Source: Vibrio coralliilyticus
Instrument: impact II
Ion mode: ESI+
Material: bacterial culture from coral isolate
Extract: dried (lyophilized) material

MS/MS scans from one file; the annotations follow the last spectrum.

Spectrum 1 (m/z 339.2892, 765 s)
69.0701:64[C5H9+] 79.0542:46[C6H7+] 81.0697:89[C6H9+] 83.0854:105[C6H11+] 93.0699:44[C7H9+] 95.0856:105[C7H11+] 97.1007:76[C7H13+] 107.0864:29[C8H11+] 109.1020:44[C8H13+] 121.1017:29[C9H13+] 135.1175:27[C10H15+] 265.2533:32[C18H33O+ loss of C3H6O2] 339.2896:999[C21H39O3+ (precursor)]
Spectrum 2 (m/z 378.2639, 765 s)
91.0544:54[C7H7+] 119.0498:132[C8H7O+] 123.0441:204[C7H7O2+] 136.0760:999[C8H10NO+] 137.0790:60 147.0440:98[C9H7O2+] 165.0551:342[C9H9O3+] 182.0813:985[C9H12NO3+] 183.0852:101 378.2643:85[C22H36NO4+ (precursor)]
Spectrum 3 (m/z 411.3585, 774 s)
70.0646:90[C4H8N+] 83.0859:123[C6H11+] 95.0862:74[C7H11+] 97.1016:94[C7H13+] 112.0754:187[C6H10NO+] 116.0706:67[C5H10NO2+] 121.1016:73[C9H13+] 135.1165:52[C10H15+] 175.1089:147[C7H15N2O3+] 237.2212:59[C16H29O+] 352.2825:170[C21H38NO3+ loss of C3H9N] 411.3577:999[C24H47N2O3+ (precursor)]

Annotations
1 (339.2892): Ion formula C21H39O3+; adduct and structure open. Likely class: Glycerolipids.
2 (378.2639): Neutral formula C22H35NO4 ([M+H]+); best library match Tyr-C13:0, SMILES CCCCCCCCCCCCC(=O)NC(Cc1ccc(O)cc1)C(=O)O. Branching and double-bond position are not determined by this spectrum. Belongs to Organic acids and derivatives > Carboxylic acids and derivatives.
3 (411.3585): Best ion formula, uncertain: C24H47N2O3+.
